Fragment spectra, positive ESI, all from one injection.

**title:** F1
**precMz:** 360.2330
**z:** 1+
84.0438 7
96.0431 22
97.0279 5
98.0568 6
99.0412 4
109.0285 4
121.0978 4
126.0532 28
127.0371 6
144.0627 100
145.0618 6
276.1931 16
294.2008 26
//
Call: The ion is C18H34NO6+. Confidence 1.00. Observed at 4.8 min.
Assigned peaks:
84.0438 C4H6NO+
96.0431 C5H6NO+
97.0279 C5H5O2+
109.0285 C6H5O2+
126.0532 C6H8NO2+
127.0371 C6H7O3+
144.0627 C6H10NO3+
276.1931 C17H26NO2+

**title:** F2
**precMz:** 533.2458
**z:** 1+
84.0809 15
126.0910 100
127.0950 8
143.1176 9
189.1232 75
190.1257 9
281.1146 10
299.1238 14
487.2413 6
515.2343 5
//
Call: Likely formula C22H36N4O11 ([M+H]+, ion C22H37N4O11+). Class: Carboxylic acids and derivatives. Confidence 0.98. Observed at 1.6 min.
Chance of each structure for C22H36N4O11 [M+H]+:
CC(=O)NCCCCC(NC(=O)CC(O)(CC(=O)NC(CCCCNC(C)=O)C(=O)O)C(=O)O)C(=O)O (in silico), p=18%
something else, p=82%
Assigned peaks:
84.0809 C5H10N+
126.0910 C7H12NO+
143.1176 C7H15N2O+
189.1232 C8H17N2O3+
281.1146 C18H17O3+
299.1238 C13H19N2O6+
515.2343 C22H35N4O10+

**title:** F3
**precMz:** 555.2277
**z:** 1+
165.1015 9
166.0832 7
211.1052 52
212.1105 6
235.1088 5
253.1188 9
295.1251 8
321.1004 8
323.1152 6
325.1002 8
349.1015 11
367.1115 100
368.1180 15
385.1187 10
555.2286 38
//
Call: Likely formula C22H36N4O11 ([M+Na]+, ion C22H36N4NaO11+). Class: Carboxylic acids and derivatives. Confidence 0.94. Observed at 1.3 min.
Chance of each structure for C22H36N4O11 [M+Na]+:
CC(=O)NCCCCC(NC(=O)CC(O)(CC(=O)NC(CCCCNC(C)=O)C(=O)O)C(=O)O)C(=O)O (in silico), p=20%
something else, p=80%
Assigned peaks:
165.1015 C9H13N2O+
555.2286 precursor

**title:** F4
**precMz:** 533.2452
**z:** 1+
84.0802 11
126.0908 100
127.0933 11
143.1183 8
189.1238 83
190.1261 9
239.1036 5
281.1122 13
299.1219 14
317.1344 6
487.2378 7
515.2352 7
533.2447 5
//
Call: Likely formula C22H36N4O11 ([M+H]+, ion C22H37N4O11+). Class: Carboxylic acids and derivatives. Confidence 0.98. Observed at 1.3 min.
Chance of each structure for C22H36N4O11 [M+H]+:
CC(=O)NCCCCC(NC(=O)CC(O)(CC(=O)NC(CCCCNC(C)=O)C(=O)O)C(=O)O)C(=O)O (in silico), p=18%
something else, p=82%
Assigned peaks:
84.0802 C5H10N+
126.0908 C7H12NO+
239.1036 C16H15O2+
299.1219 C13H19N2O6+
317.1344 C13H21N2O7+
487.2378 C21H35N4O9+
515.2352 C22H35N4O10+
533.2447 precursor

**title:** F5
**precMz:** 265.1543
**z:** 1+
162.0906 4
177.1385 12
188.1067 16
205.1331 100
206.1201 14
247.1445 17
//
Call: The ion is C14H21N2O3+. Confidence 0.98. Observed at 3.2 min.
Assigned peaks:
162.0906 C10H12NO+
177.1385 C11H17N2+
188.1067 C12H14NO+
205.1331 C12H17N2O+
247.1445 C14H19N2O2+

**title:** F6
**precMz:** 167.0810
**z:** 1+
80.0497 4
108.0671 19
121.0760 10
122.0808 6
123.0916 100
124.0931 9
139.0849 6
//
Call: Likely formula C8H10N2O2 ([M+H]+, ion C8H11N2O2+). Class: Diazines. Confidence 0.99. Observed at 1.1 min.
Chance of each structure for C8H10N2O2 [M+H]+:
Cc1nc(C)c(C(=O)O)nc1C, p=20%
something else, p=80%
Assigned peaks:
80.0497 C5H6N+
121.0760 C7H9N2+
123.0916 C7H11N2+
139.0849 C7H11N2O+

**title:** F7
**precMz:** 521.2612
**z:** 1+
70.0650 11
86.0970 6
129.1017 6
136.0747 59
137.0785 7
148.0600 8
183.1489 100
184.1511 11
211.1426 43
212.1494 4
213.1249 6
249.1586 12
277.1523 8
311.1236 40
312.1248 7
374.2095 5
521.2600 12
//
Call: Likely formula C25H36N4O8 ([M+H]+, ion C25H37N4O8+). Class: Polypeptides. Confidence 1.00. Observed at 2.9 min.
Chance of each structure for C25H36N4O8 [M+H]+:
CCC(C)C(NC(=O)C1CCCN1)C(=O)NC(Cc1ccc(O)cc1)C(=O)NC(CCC(=O)O)C(=O)O (in silico), p=15%
CC(C)CC(NC(=O)C1CCCN1)C(=O)NC(Cc1ccc(O)cc1)C(=O)NC(CCC(=O)O)C(=O)O (in silico), p=9%
something else, p=76%
Assigned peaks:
70.0650 C4H8N+
86.0970 C5H12N+
129.1017 C6H13N2O+
136.0747 C8H10NO+
148.0600 C5H10NO4+
183.1489 C10H19N2O+
211.1426 C11H19N2O2+
213.1249 C15H17O+
249.1586 C14H21N2O2+
277.1523 C15H21N2O3+
521.2600 precursor

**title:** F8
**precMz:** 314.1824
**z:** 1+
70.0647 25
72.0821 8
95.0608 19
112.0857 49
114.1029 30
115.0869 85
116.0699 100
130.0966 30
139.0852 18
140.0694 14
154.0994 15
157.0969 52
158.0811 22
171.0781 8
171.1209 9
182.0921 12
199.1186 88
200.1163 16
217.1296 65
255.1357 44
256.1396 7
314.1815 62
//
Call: Likely formula C13H23N5O4 ([M+H]+, ion C13H24N5O4+). Class: Polypeptides. Confidence 0.97. Observed at 0.4 min.
Chance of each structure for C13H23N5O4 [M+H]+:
CC(=O)NC(CCCNC(=N)N)C(=O)N1CCCC1C(=O)O (in silico), p=21%
something else, p=79%
Assigned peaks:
70.0647 C4H8N+
95.0608 C5H7N2+
112.0857 C5H10N3+
115.0869 C5H11N2O+
116.0699 C5H10NO2+
130.0966 C5H12N3O+
139.0852 C7H11N2O+
140.0694 C7H10NO2+
157.0969 C7H13N2O2+
158.0811 C7H12NO3+
171.1209 C7H15N4O+
200.1163 C12H14N3+
314.1815 precursor

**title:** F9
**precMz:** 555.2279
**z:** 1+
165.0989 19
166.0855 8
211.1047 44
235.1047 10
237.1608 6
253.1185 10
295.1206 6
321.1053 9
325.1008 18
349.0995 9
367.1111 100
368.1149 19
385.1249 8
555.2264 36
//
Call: Likely formula C22H36N4O11 ([M+Na]+, ion C22H36N4NaO11+). Class: Carboxylic acids and derivatives. Confidence 0.94. Observed at 1.4 min.
Chance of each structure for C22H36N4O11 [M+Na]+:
CC(=O)NCCCCC(NC(=O)CC(O)(CC(=O)NC(CCCCNC(C)=O)C(=O)O)C(=O)O)C(=O)O (in silico), p=20%
something else, p=80%
Assigned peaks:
165.0989 C7H14N2NaO+
166.0855 C9H12NO2+
555.2264 precursor

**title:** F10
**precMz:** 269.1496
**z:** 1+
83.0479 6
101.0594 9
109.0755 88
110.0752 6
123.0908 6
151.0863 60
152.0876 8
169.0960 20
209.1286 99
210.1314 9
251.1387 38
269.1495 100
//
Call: Likely formula C13H20N2O4 ([M+H]+, ion C13H21N2O4+). Confidence 0.99. Observed at 0.8 min.
Assigned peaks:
83.0479 C5H7O+
101.0594 C5H9O2+
109.0755 C6H9N2+
123.0908 C7H11N2+
151.0863 C8H11N2O+
169.0960 C8H13N2O2+
209.1286 C11H17N2O2+
251.1387 C13H19N2O3+
269.1495 precursor

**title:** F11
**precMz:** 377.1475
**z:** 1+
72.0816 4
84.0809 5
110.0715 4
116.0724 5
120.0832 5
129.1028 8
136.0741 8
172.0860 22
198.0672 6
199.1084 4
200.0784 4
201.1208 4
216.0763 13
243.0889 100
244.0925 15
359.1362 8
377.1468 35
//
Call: [M+H]+ of C17H20N4O6: Riboflavin, Cc1cc2nc3c(=O)[nH]c(=O)nc-3n(CC(O)C(O)C(O)CO)c2cc1C. Class: Pteridines and derivatives. Confidence 0.91. Observed at 3.3 min.
Chance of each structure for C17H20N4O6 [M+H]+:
Riboflavin, Cc1cc2nc3c(=O)[nH]c(=O)nc-3n(CC(O)C(O)C(O)CO)c2cc1C, p=91%
something else, p=9%
Assigned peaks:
72.0816 C4H10N+
84.0809 C5H10N+
136.0741 C8H10NO+
172.0860 C10H10N3+
200.0784 C11H10N3O+
201.1208 C9H17N2O3+
377.1468 precursor

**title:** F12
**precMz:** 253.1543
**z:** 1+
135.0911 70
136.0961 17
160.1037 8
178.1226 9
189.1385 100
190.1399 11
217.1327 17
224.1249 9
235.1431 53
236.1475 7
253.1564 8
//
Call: Likely formula C13H20N2O3 ([M+H]+, ion C13H21N2O3+). Confidence 0.95. Observed at 1.2 min.
Assigned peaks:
135.0911 C8H11N2+
178.1226 C11H16NO+
189.1385 C12H17N2+
217.1327 C13H17N2O+
224.1249 C12H18NO3+
235.1431 C13H19N2O2+

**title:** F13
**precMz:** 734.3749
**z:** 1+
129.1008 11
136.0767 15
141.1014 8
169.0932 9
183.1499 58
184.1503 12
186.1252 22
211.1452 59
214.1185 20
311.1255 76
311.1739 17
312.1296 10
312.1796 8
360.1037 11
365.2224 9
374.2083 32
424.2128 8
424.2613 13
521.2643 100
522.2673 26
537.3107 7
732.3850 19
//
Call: Likely formula C34H51N7O11 ([M+H]+, ion C34H52N7O11+). Confidence 0.96. Observed at 3.6 min.
Assigned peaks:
129.1008 C6H13N2O+
141.1014 C7H13N2O+
186.1252 C13H16N+
211.1452 C16H19+

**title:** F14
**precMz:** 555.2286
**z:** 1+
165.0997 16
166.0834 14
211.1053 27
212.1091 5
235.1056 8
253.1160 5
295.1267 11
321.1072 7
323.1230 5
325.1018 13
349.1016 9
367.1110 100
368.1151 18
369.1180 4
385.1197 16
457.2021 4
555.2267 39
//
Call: Likely formula C22H36N4O11 ([M+Na]+, ion C22H36N4NaO11+). Class: Carboxylic acids and derivatives. Confidence 0.94. Observed at 1.6 min.
Chance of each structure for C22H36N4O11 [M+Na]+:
CC(=O)NCCCCC(NC(=O)CC(O)(CC(=O)NC(CCCCNC(C)=O)C(=O)O)C(=O)O)C(=O)O (in silico), p=20%
something else, p=80%

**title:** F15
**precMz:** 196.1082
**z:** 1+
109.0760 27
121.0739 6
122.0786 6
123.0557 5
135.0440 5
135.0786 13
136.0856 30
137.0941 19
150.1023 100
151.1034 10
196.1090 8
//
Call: Likely formula C9H13N3O2 ([M+H]+, ion C9H14N3O2+). Class: Carboxylic acids and derivatives. Confidence 0.99. Observed at 0.8 min.
Assigned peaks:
109.0760 C6H9N2+
121.0739 C7H9N2+
123.0557 C6H7N2O+
135.0440 C8H7O2+
136.0856 C7H10N3+
150.1023 C8H12N3+

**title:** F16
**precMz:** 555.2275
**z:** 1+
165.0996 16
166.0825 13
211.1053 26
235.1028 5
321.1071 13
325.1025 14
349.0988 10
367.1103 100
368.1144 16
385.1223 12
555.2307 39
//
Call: Likely formula C22H36N4O11 ([M+Na]+, ion C22H36N4NaO11+). Class: Carboxylic acids and derivatives. Confidence 0.94. Observed at 1.3 min.
Chance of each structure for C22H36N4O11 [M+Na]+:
CC(=O)NCCCCC(NC(=O)CC(O)(CC(=O)NC(CCCCNC(C)=O)C(=O)O)C(=O)O)C(=O)O (in silico), p=20%
something else, p=80%

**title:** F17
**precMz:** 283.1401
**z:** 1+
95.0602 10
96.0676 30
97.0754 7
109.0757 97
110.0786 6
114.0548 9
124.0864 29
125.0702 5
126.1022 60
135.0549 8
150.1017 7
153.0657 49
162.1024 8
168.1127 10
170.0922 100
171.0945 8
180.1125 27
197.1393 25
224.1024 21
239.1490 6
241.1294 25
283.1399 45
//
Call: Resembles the [M+H]+ spectrum of Anserine (Cn1cncc1CC(N=C(O)CCN)C(=O)O, m/z 241.1295); the precursor differs by +C2H2O. Formula C12H18N4O4, [M+H]+. Suggests an acetyl group added. The link is tentative. Observed at 0.3 min.
Assigned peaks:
95.0602 C5H7N2+
97.0754 C5H9N2+
109.0757 C6H9N2+
114.0548 C5H8NO2+
124.0864 C6H10N3+
125.0702 C6H9N2O+
126.1022 C6H12N3+
135.0549 C7H7N2O+
150.1017 C8H12N3+
153.0657 C7H9N2O2+
168.1127 C8H14N3O+
180.1125 C9H14N3O+
239.1490 C11H19N4O2+
283.1399 precursor

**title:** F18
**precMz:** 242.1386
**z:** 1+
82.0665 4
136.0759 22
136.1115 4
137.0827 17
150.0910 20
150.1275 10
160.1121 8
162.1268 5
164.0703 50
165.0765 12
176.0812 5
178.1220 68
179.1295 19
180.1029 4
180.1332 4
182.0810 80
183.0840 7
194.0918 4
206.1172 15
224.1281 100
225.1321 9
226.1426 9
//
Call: Likely formula C12H19NO4 ([M+H]+, ion C12H20NO4+). Confidence 0.76. Observed at 0.6 min.
Assigned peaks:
136.0759 C8H10NO+
136.1115 C9H14N+
150.0910 C9H12NO+
150.1275 C10H16N+
160.1121 C11H14N+
162.1268 C11H16N+
164.0703 C9H10NO2+
178.1220 C11H16NO+
182.0810 C9H12NO3+
206.1172 C12H16NO2+
224.1281 C12H18NO3+

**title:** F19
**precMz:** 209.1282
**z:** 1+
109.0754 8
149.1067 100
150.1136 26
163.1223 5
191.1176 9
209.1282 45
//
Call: The ion is C11H17N2O2+. Confidence 0.99. Observed at 0.6 min.
Assigned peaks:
109.0754 C6H9N2+
149.1067 C9H13N2+
163.1223 C10H15N2+
191.1176 C11H15N2O+
209.1282 precursor

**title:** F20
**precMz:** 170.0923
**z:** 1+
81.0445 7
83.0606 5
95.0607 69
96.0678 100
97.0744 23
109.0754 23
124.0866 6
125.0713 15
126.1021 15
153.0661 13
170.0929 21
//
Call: Putatively 3-methylhistidine (C7H11N3O2, [M+H]+): Cn1cncc1CC(N)C(=O)O. Belongs to Organic acids and derivatives / Carboxylic acids and derivatives. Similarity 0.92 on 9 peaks. Observed at 0.2 min.
Assigned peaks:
81.0445 C4H5N2+
83.0606 C4H7N2+
95.0607 C5H7N2+
97.0744 C5H9N2+
109.0754 C6H9N2+
125.0713 C6H9N2O+
126.1021 C6H12N3+
153.0661 C7H9N2O2+
170.0929 precursor

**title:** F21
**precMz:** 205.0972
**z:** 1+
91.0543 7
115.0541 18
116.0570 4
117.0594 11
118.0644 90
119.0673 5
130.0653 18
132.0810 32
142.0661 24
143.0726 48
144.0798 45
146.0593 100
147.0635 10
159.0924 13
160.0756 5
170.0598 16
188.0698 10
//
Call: Putatively Tryptophan (C11H12N2O2, [M+H]+): NC(Cc1c[nH]c2ccccc12)C(=O)O. Compound class: Organoheterocyclic compounds / Indoles and derivatives. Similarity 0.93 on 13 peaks. Observed at 0.9 min.
Assigned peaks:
91.0543 C7H7+
115.0541 C9H7+
118.0644 C8H8N+
130.0653 C9H8N+ indolylmethyl (quinolinium)
132.0810 C9H10N+
144.0798 C10H10N+
146.0593 C9H8NO+
170.0598 C11H8NO+
188.0698 C11H10NO2+

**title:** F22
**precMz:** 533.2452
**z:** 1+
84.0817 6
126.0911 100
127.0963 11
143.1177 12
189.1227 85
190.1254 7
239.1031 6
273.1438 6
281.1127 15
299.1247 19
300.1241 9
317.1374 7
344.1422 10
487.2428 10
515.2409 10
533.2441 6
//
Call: Likely formula C22H36N4O11 ([M+H]+, ion C22H37N4O11+). Class: Carboxylic acids and derivatives. Confidence 0.98. Observed at 1.3 min.
Chance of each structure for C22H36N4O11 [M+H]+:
CC(=O)NCCCCC(NC(=O)CC(O)(CC(=O)NC(CCCCNC(C)=O)C(=O)O)C(=O)O)C(=O)O (in silico), p=18%
something else, p=82%
Assigned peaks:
126.0911 C7H12NO+
143.1177 C7H15N2O+
189.1227 C8H17N2O3+
300.1241 C10H22NO9+
344.1422 C14H22N3O7+
533.2441 precursor

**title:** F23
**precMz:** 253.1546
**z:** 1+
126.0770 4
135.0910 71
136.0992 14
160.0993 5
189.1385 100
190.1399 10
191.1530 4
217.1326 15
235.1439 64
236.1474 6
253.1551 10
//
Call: Likely formula C13H20N2O3 ([M+H]+, ion C13H21N2O3+). Confidence 0.95. Observed at 1.0 min.
Assigned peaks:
135.0910 C8H11N2+
189.1385 C12H17N2+
191.1530 C12H19N2+
217.1326 C13H17N2O+
235.1439 C13H19N2O2+
253.1551 precursor

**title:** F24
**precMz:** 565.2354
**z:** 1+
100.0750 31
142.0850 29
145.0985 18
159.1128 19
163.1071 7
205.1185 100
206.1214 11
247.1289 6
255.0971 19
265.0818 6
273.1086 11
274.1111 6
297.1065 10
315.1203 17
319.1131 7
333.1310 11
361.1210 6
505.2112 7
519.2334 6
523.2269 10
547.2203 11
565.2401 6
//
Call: Formula C22H36N4O13, ion [M+H]+. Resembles Aerobactin (CC(=O)N(O)CCCCC(NC(=O)CC(O)(CC(=O)NC(CCCCN(O)C(C)=O)C(=O)O)C(=O)O)C(=O)O) but not peak for peak; possibly an isomer. Class: Carboxylic acids and derivatives. Observed at 2.9 min.
Assigned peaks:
100.0750 C5H10NO+
142.0850 C7H12NO2+
145.0985 C11H13+
159.1128 C7H15N2O2+
163.1071 C6H15N2O3+
319.1131 C12H19N2O8+
361.1210 C14H21N2O9+
505.2112 C20H33N4O11+
547.2203 C22H35N4O12+

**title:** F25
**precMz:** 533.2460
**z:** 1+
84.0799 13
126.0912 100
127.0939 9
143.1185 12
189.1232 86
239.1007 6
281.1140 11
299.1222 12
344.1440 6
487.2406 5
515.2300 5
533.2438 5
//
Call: Likely formula C22H36N4O11 ([M+H]+, ion C22H37N4O11+). Class: Carboxylic acids and derivatives. Confidence 0.98. Observed at 1.3 min.
Chance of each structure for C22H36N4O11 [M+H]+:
CC(=O)NCCCCC(NC(=O)CC(O)(CC(=O)NC(CCCCNC(C)=O)C(=O)O)C(=O)O)C(=O)O (in silico), p=18%
something else, p=82%
Assigned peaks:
84.0799 C5H10N+
126.0912 C7H12NO+
189.1232 C8H17N2O3+
239.1007 C11H15N2O4+
281.1140 C18H17O3+
299.1222 C13H19N2O6+
515.2300 C22H35N4O10+
533.2438 precursor

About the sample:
Source given for the study: food metagenome
Mass spectrometer: maXis
Study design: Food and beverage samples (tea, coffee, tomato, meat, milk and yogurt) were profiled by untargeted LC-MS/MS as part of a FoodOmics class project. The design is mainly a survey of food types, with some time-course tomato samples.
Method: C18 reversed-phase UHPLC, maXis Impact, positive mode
Extract: ethanol
Material: turkey
Project: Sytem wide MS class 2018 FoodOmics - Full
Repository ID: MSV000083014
